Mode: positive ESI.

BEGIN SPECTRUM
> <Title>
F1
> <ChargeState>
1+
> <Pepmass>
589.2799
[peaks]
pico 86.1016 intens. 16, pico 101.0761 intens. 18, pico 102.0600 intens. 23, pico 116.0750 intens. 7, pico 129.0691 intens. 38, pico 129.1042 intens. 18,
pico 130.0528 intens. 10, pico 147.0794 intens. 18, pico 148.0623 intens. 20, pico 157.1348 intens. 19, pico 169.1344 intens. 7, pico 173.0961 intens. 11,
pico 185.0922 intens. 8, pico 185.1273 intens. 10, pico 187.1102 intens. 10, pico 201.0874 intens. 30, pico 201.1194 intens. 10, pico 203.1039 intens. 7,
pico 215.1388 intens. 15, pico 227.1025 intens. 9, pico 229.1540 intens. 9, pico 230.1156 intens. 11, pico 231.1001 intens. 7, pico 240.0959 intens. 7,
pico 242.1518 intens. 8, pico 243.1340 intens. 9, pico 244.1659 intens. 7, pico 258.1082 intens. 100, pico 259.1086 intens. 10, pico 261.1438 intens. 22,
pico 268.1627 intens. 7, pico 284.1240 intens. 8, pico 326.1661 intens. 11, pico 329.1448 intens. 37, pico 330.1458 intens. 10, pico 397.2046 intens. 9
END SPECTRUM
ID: Ion C24H41N6O11+, likely [M+H]+ of C24H40N6O11; structure open. Retention time: 2.7 min.
Peak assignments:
  129.0691: C10H9+
  130.0528: C8H6N2+•
  147.0794: C8H9N3+•
  148.0623: C6H6N5+
  157.1348: C8H17N2O+
  169.1344: C9H17N2O+
  173.0961: C12H13O+
  185.0922: C8H13N2O3+
  187.1102: C11H13N3+•
  215.1388: C10H19N2O3+
  227.1025: C10H15N2O4+
  231.1001: C10H11N6O+
  243.1340: C11H19N2O4+
  244.1659: C11H22N3O3+
  258.1082: C10H16N3O5+
  268.1627: C8H22N5O5+
  284.1240: C12H18N3O5+
  326.1661: C10H24N5O7+
  397.2046: C13H29N6O8+

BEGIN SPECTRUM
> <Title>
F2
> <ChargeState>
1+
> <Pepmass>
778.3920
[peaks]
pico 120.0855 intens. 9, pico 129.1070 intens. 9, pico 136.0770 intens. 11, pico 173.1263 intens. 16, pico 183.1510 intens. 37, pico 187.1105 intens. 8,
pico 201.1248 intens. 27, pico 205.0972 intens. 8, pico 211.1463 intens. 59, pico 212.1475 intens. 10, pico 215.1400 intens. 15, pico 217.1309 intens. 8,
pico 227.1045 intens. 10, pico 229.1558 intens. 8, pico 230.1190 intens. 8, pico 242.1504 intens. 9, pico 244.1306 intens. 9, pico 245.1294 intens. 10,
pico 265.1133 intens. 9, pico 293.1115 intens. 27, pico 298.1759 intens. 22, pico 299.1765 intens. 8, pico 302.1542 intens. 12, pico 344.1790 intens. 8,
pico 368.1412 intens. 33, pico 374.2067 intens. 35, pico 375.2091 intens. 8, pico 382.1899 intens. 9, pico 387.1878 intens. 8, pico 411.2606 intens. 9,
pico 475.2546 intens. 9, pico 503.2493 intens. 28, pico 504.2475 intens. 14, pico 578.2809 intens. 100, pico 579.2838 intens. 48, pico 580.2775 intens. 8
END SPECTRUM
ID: Ion C36H56N7O12+, likely [M+H]+ of C36H55N7O12; structure open. Likely class: Polypeptides. Retention time: 3.4 min.
Peak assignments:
  201.1248: C9H17N2O3+
  205.0972: C11H13N2O2+
  215.1400: C10H19N2O3+
  217.1309: C8H17N4O3+
  227.1045: C11H11N6+
  229.1558: C11H21N2O3+
  230.1190: C14H16NO2+
  242.1504: C11H20N3O3+
  245.1294: C14H17N2O2+
  298.1759: C14H24N3O4+
  302.1542: C21H20NO+
  344.1790: C10H26N5O8+
  580.2775: C29H42NO11+

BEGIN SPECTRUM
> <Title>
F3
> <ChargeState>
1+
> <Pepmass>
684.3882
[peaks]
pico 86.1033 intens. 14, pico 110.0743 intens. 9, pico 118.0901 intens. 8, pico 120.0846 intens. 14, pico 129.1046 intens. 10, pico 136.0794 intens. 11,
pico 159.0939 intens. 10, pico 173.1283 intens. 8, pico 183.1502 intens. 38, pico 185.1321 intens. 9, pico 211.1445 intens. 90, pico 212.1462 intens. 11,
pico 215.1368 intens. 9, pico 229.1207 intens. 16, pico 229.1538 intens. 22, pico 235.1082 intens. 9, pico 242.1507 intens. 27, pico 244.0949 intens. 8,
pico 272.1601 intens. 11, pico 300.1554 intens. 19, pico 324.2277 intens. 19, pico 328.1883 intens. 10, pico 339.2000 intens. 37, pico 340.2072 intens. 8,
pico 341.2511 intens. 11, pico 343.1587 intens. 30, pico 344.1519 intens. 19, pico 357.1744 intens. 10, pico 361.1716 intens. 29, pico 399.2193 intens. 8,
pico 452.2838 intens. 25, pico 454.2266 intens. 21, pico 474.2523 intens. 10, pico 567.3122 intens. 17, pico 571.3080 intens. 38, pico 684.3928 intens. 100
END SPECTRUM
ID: Ion C31H54N7O10+, likely [M+H]+ of C31H53N7O10; structure open. Retention time: 3.6 min.
Peak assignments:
  173.1283: C8H17N2O2+
  183.1502: C10H19N2O+
  185.1321: C14H17+
  211.1445: C11H19N2O2+
  229.1207: C11H13N6+
  235.1082: C12H15N2O3+
  242.1507: C11H20N3O3+
  244.0949: C10H10N7O+
  272.1601: C12H22N3O4+
  300.1554: C13H22N3O5+
  324.2277: C17H30N3O3+
  341.2511: C12H33N6O5+
  454.2266: C15H32N7O9+
  567.3122: C26H43N6O8+
  571.3080: C25H43N6O9+
  684.3928: C31H54N7O10+ precursor

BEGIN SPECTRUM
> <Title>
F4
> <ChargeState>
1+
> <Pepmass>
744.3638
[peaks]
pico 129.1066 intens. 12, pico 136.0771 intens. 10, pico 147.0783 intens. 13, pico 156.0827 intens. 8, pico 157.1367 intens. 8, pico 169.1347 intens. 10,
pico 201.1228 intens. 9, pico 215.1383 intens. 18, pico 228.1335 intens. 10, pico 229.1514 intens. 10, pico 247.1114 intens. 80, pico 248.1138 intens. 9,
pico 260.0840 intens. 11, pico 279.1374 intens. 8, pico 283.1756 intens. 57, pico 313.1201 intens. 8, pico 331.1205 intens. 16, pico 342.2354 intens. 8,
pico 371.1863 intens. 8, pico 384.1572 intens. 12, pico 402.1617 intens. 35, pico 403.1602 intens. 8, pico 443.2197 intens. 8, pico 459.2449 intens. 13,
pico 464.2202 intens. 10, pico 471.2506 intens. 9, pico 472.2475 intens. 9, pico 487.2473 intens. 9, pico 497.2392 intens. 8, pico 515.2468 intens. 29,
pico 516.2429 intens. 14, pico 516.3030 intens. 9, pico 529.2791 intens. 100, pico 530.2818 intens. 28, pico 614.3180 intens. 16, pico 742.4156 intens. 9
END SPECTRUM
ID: C40H48F2N7O5+ fits the precursor and fragments; [M+H]+ of C40H47F2N7O5. Structure not assigned. Retention time: 3.8 min.
Peak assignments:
  136.0771: C5H11FNO2+
  169.1347: C9H17N2O+
  201.1228: C9H17N2O3+
  229.1514: C12H19F2N2+

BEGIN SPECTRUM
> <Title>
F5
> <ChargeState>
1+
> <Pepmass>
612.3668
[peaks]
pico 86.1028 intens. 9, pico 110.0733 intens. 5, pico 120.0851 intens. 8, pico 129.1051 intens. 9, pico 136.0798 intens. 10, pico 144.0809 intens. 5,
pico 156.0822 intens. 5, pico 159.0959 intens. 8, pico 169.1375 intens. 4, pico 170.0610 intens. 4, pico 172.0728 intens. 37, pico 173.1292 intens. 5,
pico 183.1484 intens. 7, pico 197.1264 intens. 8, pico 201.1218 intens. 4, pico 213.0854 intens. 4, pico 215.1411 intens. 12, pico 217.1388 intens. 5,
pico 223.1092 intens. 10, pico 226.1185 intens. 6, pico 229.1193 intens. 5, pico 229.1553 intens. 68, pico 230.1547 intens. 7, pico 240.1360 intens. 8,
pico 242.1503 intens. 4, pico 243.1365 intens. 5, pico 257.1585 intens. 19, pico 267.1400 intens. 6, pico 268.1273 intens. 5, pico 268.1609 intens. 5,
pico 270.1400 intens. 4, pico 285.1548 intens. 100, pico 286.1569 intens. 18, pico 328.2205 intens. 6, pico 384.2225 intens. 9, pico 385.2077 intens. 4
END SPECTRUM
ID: Ion C28H50N7O8+, likely [M+H]+ of C28H49N7O8; structure open. Retention time: 3.8 min.
Peak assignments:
  144.0809: C10H10N+
  172.0728: C6H10N3O3+
  173.1292: C8H17N2O2+
  215.1411: C13H17N3+•
  223.1092: C11H15N2O3+
  226.1185: C10H16N3O3+
  229.1553: C11H21N2O3+
  230.1547: C15H20NO+
  243.1365: C12H15N6+
  257.1585: C6H21N6O5+
  268.1609: C8H22N5O5+
  270.1400: C7H20N5O6+
  328.2205: C11H30N5O6+
  385.2077: C17H29N4O6+

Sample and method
Species: Mus musculus
Instrument: maXis 4G
Preparation in this study: Samples extracted with methanol-water (7:3) with sulfadimethoxine internal standard; reverse phase C18 LC-MS on a maXis qTOF, positive electrospray.
Extract: methanol-water (7:3)
Treatment: PLT bile acid gavage
Material: duodenum
Dataset: Bile acids gavage experiment
Repository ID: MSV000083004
